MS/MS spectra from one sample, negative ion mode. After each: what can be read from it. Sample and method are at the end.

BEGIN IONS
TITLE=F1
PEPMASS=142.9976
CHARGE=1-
142.9977 100 C5H3O5- (precursor)
71.0127 19 C3H3O2- (C2O3 lost)
124.9870 16
140.9819 8
61.9873 5
112.9869 5 C4HO4- (CH2O lost)
53.0022 4 C3HO- (C2H2O4 lost)
87.0076 3 C3H3O3- (C2O2 lost)
80.9972 3 C4HO2- (CH2O3 lost)
61.0170 2
96.9921 2 C4HO3- (CH2O2 lost)
59.0128 2 C2H3O2- (C3O3 lost)
115.0026 2 C4H3O4- (CO lost)
116.0243 2
130.0558 1
85.8841 1
100.9316 1
96.1238 1
END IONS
The ion is C5H3O5-. Observed at 438 s. Energy setting: 30.

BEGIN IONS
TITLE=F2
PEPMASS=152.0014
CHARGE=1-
152.0014 100 C3H6NO4S- (precursor)
106.9798 9 C2H3O3S- (CH3NO lost)
79.9563 5
80.9642 2 HO3S- (C3H5NO lost)
88.0394 1 C3H6NO2- (O2S lost)
END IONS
Ion C3H6NO4S-, likely [M-H]- of C3H7NO4S; structure open. Likely class: Organic sulfonic acids and derivatives. Observed at 440 s. Energy setting: 30.
Possible structures for C3H7NO4S [M-H]- (probability): 19% 2-formamidoethanesulfonic acid, O=CNCCS(=O)(=O)O (in silico); 81% not listed

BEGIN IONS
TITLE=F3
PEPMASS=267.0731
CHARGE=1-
135.0303 100 C5H3N4O-
267.0733 97 C10H11N4O5- (precursor)
185.0109 3
181.2161 3
103.0389 3
127.0596 3
END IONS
Ion C10H11N4O5-, likely [M-H]- of C10H12N4O5; structure open. Observed at 440 s. Energy setting: 30.
Possible structures for C10H12N4O5 [M-H]- (probability): 46% Inosine, O=c1nc[nH]c2c1ncn2C1OC(CO)C(O)C1O; 9% Allopurinol riboside, OCC1OC(n2ncc3c(O)ncnc32)C(O)C1O; 45% not listed

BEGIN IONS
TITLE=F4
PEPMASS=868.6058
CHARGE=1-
303.2327 100
283.2641 52
61.9872 16
259.2429 10
508.3405 6
168.0423 5 C4H11NO4P-
224.0689 4
304.2359 3
END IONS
The ion is C48H87NO10P-. Likely class: Glycerophospholipids. Observed at 441 s. Energy setting: 30.

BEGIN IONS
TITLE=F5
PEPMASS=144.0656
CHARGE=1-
74.0236 100 C2H4NO2- (C4H6O lost)
61.9872 33
144.0658 27 C6H10NO3- (precursor)
100.0757 8 C5H10NO- (CO2 lost)
90.0175 4
END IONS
The ion is C6H10NO3-. Likely class: Carboxylic acids and derivatives. Observed at 441 s. Energy setting: 30.

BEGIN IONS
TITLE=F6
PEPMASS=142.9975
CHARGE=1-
142.9976 100 C5H3O5- (precursor)
71.0127 18 C3H3O2- (C2O3 lost)
124.9869 17
140.9821 9
112.9869 6 C4HO4- (CH2O lost)
53.0021 6 C3HO- (C2H2O4 lost)
59.0126 3 C2H3O2- (C3O3 lost)
61.9872 3
74.0236 3
87.0077 3 C3H3O3- (C2O2 lost)
80.9971 2 C4HO2- (CH2O3 lost)
96.9919 2 C4HO3- (CH2O2 lost)
90.0807 2
END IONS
The ion is C5H3O5-. Observed at 442 s. Energy setting: 30.

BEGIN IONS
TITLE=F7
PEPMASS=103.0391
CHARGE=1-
103.0390 100 C4H7O3- (precursor)
57.0334 67 C3H5O- (CH2O2 lost)
59.0127 47 C2H3O2- (C2H4O lost)
85.0284 3
END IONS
The ion is C4H7O3-. Observed at 442 s. Energy setting: 30.

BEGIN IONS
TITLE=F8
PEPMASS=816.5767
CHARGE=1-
279.2326 100 C18H31O2-
255.2327 35
59.0128 12 C2H3O2-
281.2486 4
168.0422 3
END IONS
Ion C44H83NO10P-, likely [M+CH3COO]- of C42H80NO8P; structure open. Likely class: Glycerophospholipids. Observed at 443 s. Energy setting: 30.

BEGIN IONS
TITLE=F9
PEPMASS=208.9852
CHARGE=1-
142.9977 100 C5H3O5- (CH3ClO lost)
173.0084 38 C6H5O6- (HCl lost)
124.9904 23
112.9871 22 C4HO4- (C2H5ClO2 lost)
121.0285 12
99.0078 12 C4H3O3-
END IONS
The ion is C6H6ClO6-. Observed at 444 s. Energy setting: 30.

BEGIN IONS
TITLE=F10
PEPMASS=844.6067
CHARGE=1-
279.2327 100
283.2640 32
281.2490 12
59.0127 9 C2H3O2-
280.2361 5
168.0423 3
END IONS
Ion C46H87NO10P-, likely [M+CH3COO]- of C44H84NO8P; structure open. Likely class: Glycerophospholipids. Observed at 445 s. Energy setting: 30.

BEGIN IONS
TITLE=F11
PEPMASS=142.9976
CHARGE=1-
142.9977 100 C5H3O5- (precursor)
71.0127 17 C3H3O2- (C2O3 lost)
124.9870 16
140.9821 8
112.9871 5 C4HO4- (CH2O lost)
74.0237 4
53.0021 4 C3HO- (C2H2O4 lost)
59.0127 3 C2H3O2- (C3O3 lost)
80.9970 2 C4HO2- (CH2O3 lost)
96.9917 2 C4HO3- (CH2O2 lost)
61.9872 2
56.9645 1
END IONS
The ion is C5H3O5-. Observed at 445 s. Energy setting: 30.

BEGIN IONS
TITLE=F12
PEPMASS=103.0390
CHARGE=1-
59.0127 100 C2H3O2- (C2H4O lost)
103.0390 68 C4H7O3- (precursor)
57.0334 41 C3H5O- (CH2O2 lost)
73.0284 3
END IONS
The ion is C4H7O3-. Observed at 447 s. Energy setting: 30.

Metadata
Sample origin: Mus musculus
MS platform: Thermo Q Exactive HF-X Orbitrap
Sample metadata: extract: acetonitrile/methanol/water 4/4/2; genotype: hepatic Pptc7 knockout; material: Liver; method: HILIC negative mode; treatment: fasting 18 h; chromatography: HILIC; Merck ZIC-HILIC (2.1x100 mm, 3.5 μm)
Dataset: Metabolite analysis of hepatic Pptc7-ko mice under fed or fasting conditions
